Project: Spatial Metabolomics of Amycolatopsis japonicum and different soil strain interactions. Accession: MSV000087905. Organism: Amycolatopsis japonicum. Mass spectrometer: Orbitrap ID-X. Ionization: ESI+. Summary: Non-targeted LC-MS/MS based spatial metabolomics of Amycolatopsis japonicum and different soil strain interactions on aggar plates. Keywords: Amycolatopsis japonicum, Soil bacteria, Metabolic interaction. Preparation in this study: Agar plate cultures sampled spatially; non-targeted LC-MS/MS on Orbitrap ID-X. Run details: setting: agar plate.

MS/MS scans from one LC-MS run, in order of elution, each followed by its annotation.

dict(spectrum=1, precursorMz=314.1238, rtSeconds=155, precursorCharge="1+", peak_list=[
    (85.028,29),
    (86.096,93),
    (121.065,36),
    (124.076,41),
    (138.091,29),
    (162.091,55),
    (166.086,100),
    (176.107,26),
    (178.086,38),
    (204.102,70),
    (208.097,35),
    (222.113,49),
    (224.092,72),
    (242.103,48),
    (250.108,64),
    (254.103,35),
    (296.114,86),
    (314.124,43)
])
Main product ions: 296.114 C14H18NO6+, 166.086 C9H12NO2+, 86.096 C5H12N+. Likely formula C14H19NO7 ([M+H]+, ion C14H20NO7+). Likely class: Carboxylic acids and derivatives.

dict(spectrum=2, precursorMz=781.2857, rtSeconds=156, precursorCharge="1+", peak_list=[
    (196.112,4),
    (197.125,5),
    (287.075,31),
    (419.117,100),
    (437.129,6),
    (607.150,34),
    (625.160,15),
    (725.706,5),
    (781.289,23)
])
No annotation.

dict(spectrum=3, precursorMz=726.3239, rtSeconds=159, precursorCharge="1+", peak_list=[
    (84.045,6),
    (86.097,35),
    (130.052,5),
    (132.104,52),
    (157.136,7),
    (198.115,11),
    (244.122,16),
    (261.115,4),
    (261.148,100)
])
No confident match or formula.

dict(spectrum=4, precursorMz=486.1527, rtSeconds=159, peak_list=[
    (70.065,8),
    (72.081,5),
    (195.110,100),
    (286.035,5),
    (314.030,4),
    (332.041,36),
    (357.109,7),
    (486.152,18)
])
Not annotated.

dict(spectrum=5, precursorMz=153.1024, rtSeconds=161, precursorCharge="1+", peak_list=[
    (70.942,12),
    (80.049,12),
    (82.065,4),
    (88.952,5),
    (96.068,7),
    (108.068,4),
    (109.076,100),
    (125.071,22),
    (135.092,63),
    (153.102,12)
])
Fragments: 135.092 C8H11N2+, 125.071 C6H9N2O+, 109.076 C6H9N2+, 80.049 C5H6N+. Likely formula C8H12N2O ([M+H]+, ion C8H13N2O+). Likely class: Diazines.

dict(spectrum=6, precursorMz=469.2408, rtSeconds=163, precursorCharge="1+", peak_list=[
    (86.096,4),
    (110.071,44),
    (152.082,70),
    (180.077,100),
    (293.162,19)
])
Assigned ions: 180.077 C8H10N3O2+, 152.082 C7H10N3O+, 110.071 C5H8N3+, 86.096 C5H12N+. Likely formula C20H32N6O7 ([M+H]+, ion C20H33N6O7+). Likely class: Polypeptides.
Possible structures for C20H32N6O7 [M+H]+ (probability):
  CC(=O)NC(Cc1cnc[nH]1)C(=O)NC(CC(C)C)C(=O)NC(CO)C(=O)NC(C)C(=O)O (in silico) (12%)
  none of these (88%)

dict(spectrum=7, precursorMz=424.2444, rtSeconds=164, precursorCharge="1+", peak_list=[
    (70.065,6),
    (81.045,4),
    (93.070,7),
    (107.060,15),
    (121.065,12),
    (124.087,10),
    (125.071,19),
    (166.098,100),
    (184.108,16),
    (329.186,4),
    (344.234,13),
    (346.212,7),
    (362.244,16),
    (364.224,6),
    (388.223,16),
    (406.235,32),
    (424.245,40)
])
Fragments: 406.235 C21H32N3O5+, 388.223 C21H30N3O4+, 362.244 C20H32N3O3+, 184.108 C8H14N3O2+, 166.098 C8H12N3O+, 125.071 C6H9N2O+. Tentative composition C21H34N3O6+.

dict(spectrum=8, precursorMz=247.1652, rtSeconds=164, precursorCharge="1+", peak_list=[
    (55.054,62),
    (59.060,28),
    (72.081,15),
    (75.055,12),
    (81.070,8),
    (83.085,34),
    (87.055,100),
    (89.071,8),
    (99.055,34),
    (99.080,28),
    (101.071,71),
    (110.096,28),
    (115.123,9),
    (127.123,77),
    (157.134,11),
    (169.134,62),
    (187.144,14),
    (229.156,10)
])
Fragment formulas: 169.134 C9H17N2O+, 127.123 C7H15N2+, 101.071 C4H9N2O+, 87.055 C3H7N2O+, 83.085 C6H11+, 55.054 C4H7+. Likely formula C11H22N2O4 ([M+H]+, ion C11H23N2O4+).

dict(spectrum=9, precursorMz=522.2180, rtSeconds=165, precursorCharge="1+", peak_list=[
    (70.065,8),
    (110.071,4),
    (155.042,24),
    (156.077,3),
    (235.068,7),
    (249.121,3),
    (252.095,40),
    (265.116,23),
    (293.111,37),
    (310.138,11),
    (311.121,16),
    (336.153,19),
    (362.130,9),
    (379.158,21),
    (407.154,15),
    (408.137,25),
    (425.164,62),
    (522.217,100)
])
Likely formula C21H33N5O9 ([M+Na]+, ion C21H33N5NaO9+). Likely class: Carboxylic acids and derivatives. Another ion of the same compound would help confirm this.

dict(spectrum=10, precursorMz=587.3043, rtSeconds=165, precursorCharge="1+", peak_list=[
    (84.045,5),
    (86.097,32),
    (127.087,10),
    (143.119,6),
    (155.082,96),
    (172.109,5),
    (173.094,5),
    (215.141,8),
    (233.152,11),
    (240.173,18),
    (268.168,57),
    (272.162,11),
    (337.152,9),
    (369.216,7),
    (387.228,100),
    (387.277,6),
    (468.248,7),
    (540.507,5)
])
No annotation.

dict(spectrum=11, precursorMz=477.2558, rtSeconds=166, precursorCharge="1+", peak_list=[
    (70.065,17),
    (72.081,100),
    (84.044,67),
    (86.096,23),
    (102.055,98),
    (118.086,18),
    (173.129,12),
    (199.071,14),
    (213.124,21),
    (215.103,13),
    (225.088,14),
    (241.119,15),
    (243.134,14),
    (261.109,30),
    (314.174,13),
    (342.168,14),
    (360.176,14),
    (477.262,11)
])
Fragment formulas: 213.124 C10H17N2O3+, 118.086 C5H12NO2+, 102.055 C4H8NO2+, 86.096 C5H12N+, 84.044 C4H6NO+, 72.081 C4H10N+. Likely formula C20H36N4O9 ([M+H]+, ion C20H37N4O9+).

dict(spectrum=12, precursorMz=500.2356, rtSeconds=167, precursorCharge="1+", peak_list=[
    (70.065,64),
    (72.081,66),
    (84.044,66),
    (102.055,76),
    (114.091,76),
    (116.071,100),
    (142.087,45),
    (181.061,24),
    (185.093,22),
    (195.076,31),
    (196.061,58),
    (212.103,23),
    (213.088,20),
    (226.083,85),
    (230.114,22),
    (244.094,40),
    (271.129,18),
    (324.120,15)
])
Fragment formulas: 226.083 C9H12N3O4+, 116.071 C5H10NO2+, 114.091 C6H12NO+, 102.055 C4H8NO2+, 84.044 C4H6NO+, 72.081 C4H10N+. Likely formula C21H33N5O9 ([M+H]+, ion C21H34N5O9+). Likely class: Carboxylic acids and derivatives.
Possible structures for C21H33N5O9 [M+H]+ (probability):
  CC(=O)NC(C(=O)NC(CCC(=O)O)C(=O)NC(CC(N)=O)C(=O)N1CCCC1C(=O)O)C(C)C (in silico) (16%)
  none of these (84%)

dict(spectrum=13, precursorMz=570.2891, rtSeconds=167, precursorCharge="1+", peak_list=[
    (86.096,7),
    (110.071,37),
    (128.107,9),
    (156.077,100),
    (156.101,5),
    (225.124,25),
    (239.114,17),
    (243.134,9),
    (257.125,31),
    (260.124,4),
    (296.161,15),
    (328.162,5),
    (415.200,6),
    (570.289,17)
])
Fragments: 257.125 C10H17N4O4+, 156.077 C6H10N3O2+, 110.071 C5H8N3+. Likely formula C24H39N7O9 ([M+H]+, ion C24H40N7O9+). Likely class: Polypeptides.

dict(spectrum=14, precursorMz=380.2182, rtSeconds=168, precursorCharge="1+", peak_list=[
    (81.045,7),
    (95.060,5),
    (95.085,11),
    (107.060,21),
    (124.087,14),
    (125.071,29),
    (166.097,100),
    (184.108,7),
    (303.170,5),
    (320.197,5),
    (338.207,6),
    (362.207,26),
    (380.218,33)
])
Fragments: 166.097 C8H12N3O+, 125.071 C6H9N2O+. Likely formula C19H29N3O5 ([M+H]+, ion C19H30N3O5+).

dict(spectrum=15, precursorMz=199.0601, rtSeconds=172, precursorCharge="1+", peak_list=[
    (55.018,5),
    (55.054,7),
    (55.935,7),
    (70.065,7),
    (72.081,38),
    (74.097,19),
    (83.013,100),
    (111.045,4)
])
Assigned ions: 111.045 C6H7O2+, 83.013 C4H3O2+, 55.054 C4H7+, 55.018 C3H3O+. Likely formula C9H10O5 ([M+H]+, ion C9H11O5+).

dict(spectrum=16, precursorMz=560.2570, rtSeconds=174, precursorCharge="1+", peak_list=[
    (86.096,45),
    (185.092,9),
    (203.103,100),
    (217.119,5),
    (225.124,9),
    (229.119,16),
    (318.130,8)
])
Assigned ions: 229.119 C10H17N2O4+, 203.103 C8H15N2O4+, 185.092 C8H13N2O3+, 86.096 C5H12N+. Likely formula C23H37N5O11 ([M+H]+, ion C23H38N5O11+).

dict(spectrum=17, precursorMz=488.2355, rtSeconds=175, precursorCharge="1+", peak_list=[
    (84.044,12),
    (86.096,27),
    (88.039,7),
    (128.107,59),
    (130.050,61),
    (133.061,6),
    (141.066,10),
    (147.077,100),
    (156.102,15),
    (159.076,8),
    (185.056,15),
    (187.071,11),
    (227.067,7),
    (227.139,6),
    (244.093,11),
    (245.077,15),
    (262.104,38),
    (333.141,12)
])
Peaks explained: 147.077 C5H11N2O3+, 130.050 C5H8NO3+. Likely formula C20H33N5O9 ([M+H]+, ion C20H34N5O9+).

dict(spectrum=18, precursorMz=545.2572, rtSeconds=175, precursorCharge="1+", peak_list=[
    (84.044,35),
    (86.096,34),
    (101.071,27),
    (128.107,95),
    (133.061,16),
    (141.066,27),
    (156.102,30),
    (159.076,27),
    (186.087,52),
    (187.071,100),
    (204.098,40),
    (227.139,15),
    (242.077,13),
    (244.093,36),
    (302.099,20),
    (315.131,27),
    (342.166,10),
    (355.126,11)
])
Main product ions: 187.071 C7H11N2O4+, 128.107 C7H14NO+. Likely formula C22H36N6O10 ([M+H]+, ion C22H37N6O10+).

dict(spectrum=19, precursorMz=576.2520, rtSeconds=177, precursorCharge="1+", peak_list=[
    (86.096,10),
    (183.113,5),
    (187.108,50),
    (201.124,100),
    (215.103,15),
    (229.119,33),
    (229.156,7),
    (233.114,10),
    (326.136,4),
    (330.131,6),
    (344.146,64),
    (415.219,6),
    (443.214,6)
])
Main product ions: 344.146 C14H22N3O7+, 201.124 C9H17N2O3+. Likely formula C23H37N5O12 ([M+H]+, ion C23H38N5O12+). Likely class: Carboxylic acids and derivatives.

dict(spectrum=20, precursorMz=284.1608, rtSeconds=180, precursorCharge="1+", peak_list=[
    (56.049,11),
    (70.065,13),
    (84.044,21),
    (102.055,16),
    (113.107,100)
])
Tentative composition C13H22N3O4+. Another ion of the same compound would help confirm this.

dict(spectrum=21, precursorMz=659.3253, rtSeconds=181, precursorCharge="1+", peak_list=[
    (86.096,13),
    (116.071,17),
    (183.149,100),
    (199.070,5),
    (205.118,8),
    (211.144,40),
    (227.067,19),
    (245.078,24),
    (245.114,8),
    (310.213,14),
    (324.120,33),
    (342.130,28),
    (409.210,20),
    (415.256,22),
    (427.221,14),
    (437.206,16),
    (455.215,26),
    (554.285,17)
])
Peaks explained: 324.120 C14H18N3O6+, 245.078 C10H9N6O2+, 227.067 C10H7N6O+, 211.144 C11H19N2O2+, 183.149 C10H19N2O+, 116.071 C5H10NO2+. Likely formula C28H46N6O12 ([M+H]+, ion C28H47N6O12+). Likely class: Polypeptides.

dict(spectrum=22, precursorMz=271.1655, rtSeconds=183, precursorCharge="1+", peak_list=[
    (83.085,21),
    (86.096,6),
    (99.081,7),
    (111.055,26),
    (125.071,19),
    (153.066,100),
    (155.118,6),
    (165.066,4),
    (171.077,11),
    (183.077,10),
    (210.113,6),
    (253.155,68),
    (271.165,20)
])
Assigned ions: 253.155 C13H21N2O3+, 153.066 C7H9N2O2+, 111.055 C5H7N2O+. Tentative composition C13H23N2O4+.
Possible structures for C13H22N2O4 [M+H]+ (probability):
  CCC(C)C(CO)NC(=O)CCc1cc(OC)no1 (20%)
  none of these (80%)

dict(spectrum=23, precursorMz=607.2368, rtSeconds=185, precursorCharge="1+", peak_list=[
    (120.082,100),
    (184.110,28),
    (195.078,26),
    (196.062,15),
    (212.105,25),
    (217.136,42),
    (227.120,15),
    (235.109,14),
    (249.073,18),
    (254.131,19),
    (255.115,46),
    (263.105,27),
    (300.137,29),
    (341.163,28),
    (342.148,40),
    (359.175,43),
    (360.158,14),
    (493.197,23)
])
No confident match or formula.

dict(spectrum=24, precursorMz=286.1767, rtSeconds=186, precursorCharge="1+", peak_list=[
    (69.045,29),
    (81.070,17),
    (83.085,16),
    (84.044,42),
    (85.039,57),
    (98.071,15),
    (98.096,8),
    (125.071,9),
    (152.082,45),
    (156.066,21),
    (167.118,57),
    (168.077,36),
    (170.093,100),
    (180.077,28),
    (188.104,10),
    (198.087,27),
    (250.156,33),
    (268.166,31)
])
Peaks explained: 170.093 C7H12N3O2+, 167.118 C9H15N2O+, 85.039 C3H5N2O+. Tentative composition C13H24N3O4+.

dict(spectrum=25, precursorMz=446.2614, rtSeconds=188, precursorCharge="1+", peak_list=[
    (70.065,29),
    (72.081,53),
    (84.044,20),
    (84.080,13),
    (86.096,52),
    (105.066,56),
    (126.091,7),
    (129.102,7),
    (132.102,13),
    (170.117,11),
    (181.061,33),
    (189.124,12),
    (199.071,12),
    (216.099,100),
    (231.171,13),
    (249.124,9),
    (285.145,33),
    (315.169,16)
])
Fragments: 285.145 C13H21N2O5+, 216.099 C8H14N3O4+, 181.061 C8H9N2O3+, 105.066 C3H9N2O2+, 86.096 C5H12N+, 72.081 C4H10N+. Likely formula C19H35N5O7 ([M+H]+, ion C19H36N5O7+). Likely class: Carboxylic acids and derivatives.
Possible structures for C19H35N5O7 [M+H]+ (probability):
  CC(C)CC(NC(=O)C(CCC(N)=O)NC(=O)C(N)CO)C(=O)NC(C(=O)O)C(C)C (in silico) (10%)
  none of these (90%)

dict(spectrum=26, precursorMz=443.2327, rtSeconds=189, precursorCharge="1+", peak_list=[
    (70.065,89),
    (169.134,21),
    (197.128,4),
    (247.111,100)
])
Assigned ions: 197.128 C10H17N2O2+, 169.134 C9H17N2O+, 70.065 C4H8N+. Likely formula C20H34N4O5S ([M+H]+, ion C20H35N4O5S+). Likely class: Polypeptides.
Possible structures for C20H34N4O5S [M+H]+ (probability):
  CSCCC(NC(=O)C1CCCN1C(=O)C(NC(=O)C1CCCN1)C(C)C)C(=O)O (in silico) (21%)
  none of these (79%)

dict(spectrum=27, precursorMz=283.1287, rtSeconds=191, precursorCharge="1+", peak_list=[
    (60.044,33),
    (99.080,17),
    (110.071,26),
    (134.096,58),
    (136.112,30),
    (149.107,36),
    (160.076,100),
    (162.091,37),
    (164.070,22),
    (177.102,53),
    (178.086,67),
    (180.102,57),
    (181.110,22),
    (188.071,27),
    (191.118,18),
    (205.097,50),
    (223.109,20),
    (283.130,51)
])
Main product ions: 178.086 C10H12NO2+, 160.076 C10H10NO+. Tentative composition C13H19N2O5+.

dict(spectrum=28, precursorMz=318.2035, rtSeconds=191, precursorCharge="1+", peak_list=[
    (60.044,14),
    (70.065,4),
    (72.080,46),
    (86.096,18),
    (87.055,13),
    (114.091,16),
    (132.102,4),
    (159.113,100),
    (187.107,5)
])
Fragments: 159.113 C7H15N2O2+, 114.091 C6H12NO+, 86.096 C5H12N+, 72.080 C4H10N+. Likely formula C14H27N3O5 ([M+H]+, ion C14H28N3O5+). Likely class: Carboxylic acids and derivatives.
Possible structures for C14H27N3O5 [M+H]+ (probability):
  Ser-Val-Leu, CC(C)CC(NC(=O)C(NC(=O)C(N)CO)C(C)C)C(=O)O (15%)
  Ser-Val-Ile, CCC(C)C(NC(=O)C(NC(=O)C(N)CO)C(C)C)C(=O)O (12%)
  none of these (73%)

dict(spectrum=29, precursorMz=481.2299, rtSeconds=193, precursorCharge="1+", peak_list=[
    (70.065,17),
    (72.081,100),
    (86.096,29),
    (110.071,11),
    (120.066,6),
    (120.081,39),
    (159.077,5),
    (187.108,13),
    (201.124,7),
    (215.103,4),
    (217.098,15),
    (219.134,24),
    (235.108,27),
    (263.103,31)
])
Assigned ions: 120.081 C8H10N+, 72.081 C4H10N+. Likely formula C22H32N4O8 ([M+H]+, ion C22H33N4O8+). Likely class: Polypeptides.
Possible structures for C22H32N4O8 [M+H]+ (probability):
  CC(C)CC(NC(=O)C(CC(=O)O)NC(=O)C(N)Cc1ccccc1)C(=O)NC(CO)C(=O)O (in silico) (10%)
  none of these (90%)
